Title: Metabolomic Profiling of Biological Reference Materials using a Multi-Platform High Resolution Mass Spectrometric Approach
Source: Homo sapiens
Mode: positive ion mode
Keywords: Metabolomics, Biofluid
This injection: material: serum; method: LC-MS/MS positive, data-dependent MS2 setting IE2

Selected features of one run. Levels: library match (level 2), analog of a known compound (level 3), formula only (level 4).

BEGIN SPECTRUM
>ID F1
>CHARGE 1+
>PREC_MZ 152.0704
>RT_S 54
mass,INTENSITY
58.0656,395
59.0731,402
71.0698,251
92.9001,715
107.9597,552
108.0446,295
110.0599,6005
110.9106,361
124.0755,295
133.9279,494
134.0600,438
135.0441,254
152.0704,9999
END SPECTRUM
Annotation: The ion is C8H10NO2+. Confidence 1.00.
Fragment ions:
- 108.0446 = C6H6NO+ (loss of C2H4O)
- 110.0599 = C6H8NO+ (loss of C2H2O)
- 124.0755 = C7H10NO+ (loss of CO)
- 134.0600 = C8H8NO+ (loss of H2O)
- 135.0441 = C8H7O2+ (loss of NH3)
- 152.0704 = C8H10NO2+ precursor

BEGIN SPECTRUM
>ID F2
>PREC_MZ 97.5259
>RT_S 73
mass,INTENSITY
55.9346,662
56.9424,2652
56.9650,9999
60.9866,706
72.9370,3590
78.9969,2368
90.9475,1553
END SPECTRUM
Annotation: No confident match or formula.

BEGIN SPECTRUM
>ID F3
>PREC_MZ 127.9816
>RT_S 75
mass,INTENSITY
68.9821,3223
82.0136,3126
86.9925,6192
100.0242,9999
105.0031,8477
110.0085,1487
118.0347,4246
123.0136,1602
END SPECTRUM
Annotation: No confident match or formula.

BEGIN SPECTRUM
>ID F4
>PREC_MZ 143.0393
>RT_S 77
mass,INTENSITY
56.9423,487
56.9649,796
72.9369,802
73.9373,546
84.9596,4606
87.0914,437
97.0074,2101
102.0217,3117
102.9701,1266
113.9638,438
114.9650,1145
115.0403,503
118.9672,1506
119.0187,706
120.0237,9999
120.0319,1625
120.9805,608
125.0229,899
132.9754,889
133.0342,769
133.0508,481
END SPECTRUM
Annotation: Not annotated.

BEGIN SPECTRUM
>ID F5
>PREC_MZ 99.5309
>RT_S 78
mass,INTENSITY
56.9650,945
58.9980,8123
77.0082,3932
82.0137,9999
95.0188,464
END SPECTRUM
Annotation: No confident match or formula.

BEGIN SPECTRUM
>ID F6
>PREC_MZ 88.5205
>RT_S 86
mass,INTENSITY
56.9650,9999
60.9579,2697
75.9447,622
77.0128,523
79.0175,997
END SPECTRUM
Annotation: No annotation.

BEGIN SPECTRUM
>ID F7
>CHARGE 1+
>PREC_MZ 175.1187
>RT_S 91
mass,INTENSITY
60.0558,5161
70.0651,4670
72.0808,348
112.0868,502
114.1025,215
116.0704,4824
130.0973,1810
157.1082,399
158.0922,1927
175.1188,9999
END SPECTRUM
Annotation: [M+H]+, C6H14N4O2, N=C(N)NCCCC(N)C(=O)O, Arginine [level 2] No standard was run, so an isomer is possible.
Fragment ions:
- 70.0651 = C4H8N+
- 72.0808 = C4H10N+
- 112.0868 = C5H10N3+ (loss of CH5NO2)
- 114.1025 = C5H12N3+ (loss of CH3NO2)
- 116.0704 = C5H10NO2+ (*CCCC(N)C(=O)O)
- 130.0973 = C5H12N3O+ (loss of CH3NO)
- 157.1082 = C6H13N4O+ (loss of H2O)
- 158.0922 = C6H12N3O2+ (loss of NH3)
- 175.1188 = C6H15N4O2+ precursor

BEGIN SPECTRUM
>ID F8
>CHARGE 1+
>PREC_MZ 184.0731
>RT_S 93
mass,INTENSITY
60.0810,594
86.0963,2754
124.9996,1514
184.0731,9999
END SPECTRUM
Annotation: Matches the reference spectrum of Phosphocholine. Formula C5H15NO4P, ion [M]+, structure P(=O)(O)(O)OCC[N+](C)(C)C.
Fragment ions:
- 60.0810 = C3H10N+ protonated trimethylamine
- 86.0963 = C5H12N+ (loss of H3PO4)
- 124.9996 = C2H6O4P+ (loss of C3H9N)
- 184.0731 = C5H15NO4P+ precursor

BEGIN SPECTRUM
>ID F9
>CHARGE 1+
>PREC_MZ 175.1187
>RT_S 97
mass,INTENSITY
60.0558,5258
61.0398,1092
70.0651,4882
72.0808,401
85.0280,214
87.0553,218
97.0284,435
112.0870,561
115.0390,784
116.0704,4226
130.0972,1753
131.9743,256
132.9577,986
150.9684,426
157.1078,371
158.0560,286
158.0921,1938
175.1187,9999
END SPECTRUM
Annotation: [M+H]+ of Arginine (C6H14N4O2); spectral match. N=C(N)NCCCC(N)C(=O)O. (Organic acids and derivatives > Carboxylic acids and derivatives).
Fragment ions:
- 70.0651 = C4H8N+
- 72.0808 = C4H10N+
- 112.0870 = C5H10N3+ (loss of CH5NO2)
- 116.0704 = C5H10NO2+ (*CCCC(N)C(=O)O)
- 130.0972 = C5H12N3O+ (loss of CH3NO)
- 157.1078 = C6H13N4O+ (loss of H2O)
- 158.0921 = C6H12N3O2+ (loss of NH3)
- 175.1187 = C6H15N4O2+ precursor

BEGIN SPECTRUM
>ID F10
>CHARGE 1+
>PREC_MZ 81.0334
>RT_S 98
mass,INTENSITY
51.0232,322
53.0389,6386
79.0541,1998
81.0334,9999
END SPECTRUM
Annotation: The ion is C5H5O+. Confidence 0.97.
Fragment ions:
- 51.0232 = C4H3+ (loss of CH2O)
- 53.0389 = C4H5+ (loss of CO)
- 81.0334 = C5H5O+ precursor

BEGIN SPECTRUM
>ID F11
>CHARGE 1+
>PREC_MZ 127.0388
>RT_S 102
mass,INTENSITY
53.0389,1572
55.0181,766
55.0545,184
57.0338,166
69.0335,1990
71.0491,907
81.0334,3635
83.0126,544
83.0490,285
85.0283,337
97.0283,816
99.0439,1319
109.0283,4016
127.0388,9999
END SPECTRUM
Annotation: Level 3: related to the [M+H-H2O]+ ion of Monomethyl glutaric acid, COC(=O)CCCC(=O)O, with -H2 (-2.0157 Da). Ion formula C6H7O3+. Treat the relationship as a lead only.
Fragment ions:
- 53.0389 = C4H5+ (loss of C2H2O3)
- 55.0181 = C3H3O+ (loss of C3H4O2)
- 55.0545 = C4H7+ (loss of C2O3)
- 57.0338 = C3H5O+ (loss of C3H2O2)
- 69.0335 = C4H5O+ (loss of C2H2O2)
- 71.0491 = C4H7O+ (loss of C2O2)
- 81.0334 = C5H5O+ (loss of CH2O2)
- 83.0126 = C4H3O2+ (loss of C2H4O)
- 83.0490 = C5H7O+ (loss of CO2)
- 85.0283 = C4H5O2+ (loss of C2H2O)
- 97.0283 = C5H5O2+ (loss of CH2O)
- 99.0439 = C5H7O2+ (loss of CO)
- 109.0283 = C6H5O2+ (loss of H2O)
- 127.0388 = C6H7O3+ precursor

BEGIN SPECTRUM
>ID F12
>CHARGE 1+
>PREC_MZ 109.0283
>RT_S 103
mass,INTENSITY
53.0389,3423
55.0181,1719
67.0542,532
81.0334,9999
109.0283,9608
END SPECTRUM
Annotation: The ion is C6H5O2+. Confidence 1.00.
Fragment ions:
- 53.0389 = C4H5+ (loss of C2O2)
- 55.0181 = C3H3O+ (loss of C3H2O)
- 81.0334 = C5H5O+ (loss of CO)
- 109.0283 = C6H5O2+ precursor

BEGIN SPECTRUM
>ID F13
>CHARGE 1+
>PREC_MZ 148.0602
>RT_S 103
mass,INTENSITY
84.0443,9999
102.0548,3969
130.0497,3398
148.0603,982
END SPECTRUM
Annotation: Putatively glutamic acid (C5H9NO4, [M+H]+): NC(CCC(=O)O)C(=O)O.
Fragment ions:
- 84.0443 = C4H6NO+ (loss of CH2O2 + H2O)
- 102.0548 = C4H8NO2+ (loss of CH2O2)
- 130.0497 = C5H8NO3+ (loss of H2O)
- 148.0603 = C5H10NO4+ precursor

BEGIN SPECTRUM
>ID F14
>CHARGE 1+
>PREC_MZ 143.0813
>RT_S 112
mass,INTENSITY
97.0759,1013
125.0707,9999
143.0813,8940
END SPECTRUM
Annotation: C6H11N2O2+; most likely C6H10N2O2 as [M+H]+. No structure assigned. Confidence 0.94.
Fragment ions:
- 97.0759 = C5H9N2+ (loss of CH2O2)
- 125.0707 = C6H9N2O+ (loss of H2O)
- 143.0813 = C6H11N2O2+ precursor
Structure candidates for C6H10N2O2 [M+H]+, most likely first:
- [5-(hydrazinylmethyl)furan-2-yl]methanol, NNCc1ccc(CO)o1, p=0.10
- 1-(1-methylimidazol-4-yl)ethane-1,2-diol, Cn1cnc(C(O)CO)c1, p=0.09
- none of these, p=0.81

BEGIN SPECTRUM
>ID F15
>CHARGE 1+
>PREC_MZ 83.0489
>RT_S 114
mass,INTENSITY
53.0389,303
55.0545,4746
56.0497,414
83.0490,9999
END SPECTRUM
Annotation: The ion is C5H7O+. Possibly formed in the source. Confidence 1.00.
Fragment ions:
- 53.0389 = C4H5+ (loss of CH2O)
- 55.0545 = C4H7+ (loss of CO)
- 83.0490 = C5H7O+ precursor

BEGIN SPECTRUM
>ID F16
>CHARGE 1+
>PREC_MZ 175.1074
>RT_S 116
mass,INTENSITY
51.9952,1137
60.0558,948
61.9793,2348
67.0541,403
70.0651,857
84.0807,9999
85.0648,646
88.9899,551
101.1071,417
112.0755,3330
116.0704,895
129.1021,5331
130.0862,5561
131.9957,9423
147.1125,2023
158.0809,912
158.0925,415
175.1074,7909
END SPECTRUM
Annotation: The ion is C7H15N2O3+. Likely class: Carboxylic acids and derivatives. Confidence 0.99.
Fragment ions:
- 51.9952 = C3O+•
- 67.0541 = C5H7+
- 70.0651 = C4H8N+
- 84.0807 = C5H10N+ (loss of C2H5NO3)
- 85.0648 = C5H9O+ (loss of C2H6N2O2)
- 101.1071 = C5H13N2+ (loss of C2H2O3)
- 112.0755 = C6H10NO+ (loss of CH5NO2)
- 116.0704 = C5H10NO2+ (loss of C2H5NO)
- 129.1021 = C6H13N2O+ (loss of CH2O2)
- 130.0862 = C6H12NO2+ (loss of CH3NO)
- 147.1125 = C6H15N2O2+ (loss of CO)
- 158.0809 = C7H12NO3+ (loss of NH3)
- 175.1074 = C7H15N2O3+ precursor

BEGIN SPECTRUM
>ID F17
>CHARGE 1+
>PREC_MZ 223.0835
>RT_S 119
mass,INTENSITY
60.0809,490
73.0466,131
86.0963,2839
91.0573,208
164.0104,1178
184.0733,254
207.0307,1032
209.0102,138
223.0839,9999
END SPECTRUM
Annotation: C7H16N2O4P+; most likely C7H16N2O4P as [M]+. No structure assigned. Confidence 0.94.
Fragment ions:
- 60.0809 = C3H10N+
- 86.0963 = C5H12N+
- 164.0104 = C4H7NO4P+ (loss of C3H9N)
- 184.0733 = C5H15NO4P+ (loss of C2HN)
- 223.0839 = C7H16N2O4P+ precursor
Structure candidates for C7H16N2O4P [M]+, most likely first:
- C[N+](C)(C)CCOP(=O)(O)OCC#N (in silico), p=0.23
- none of these, p=0.77

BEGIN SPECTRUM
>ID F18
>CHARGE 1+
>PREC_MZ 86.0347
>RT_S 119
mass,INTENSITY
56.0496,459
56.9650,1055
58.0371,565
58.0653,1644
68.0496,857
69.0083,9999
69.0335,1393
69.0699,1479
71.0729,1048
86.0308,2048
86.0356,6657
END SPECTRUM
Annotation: C2H4N3O+; most likely C2H3N3O as [M+H]+. No structure assigned. Confidence 0.95.
Fragment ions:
- 69.0083 = C2HN2O+ (loss of NH3)
- 86.0356 = C2H4N3O+ precursor
Structure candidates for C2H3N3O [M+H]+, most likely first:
- N=c1cn[nH]o1, p=0.17
- cyanourea, N#CNC(N)=O, p=0.03
- none of these, p=0.80
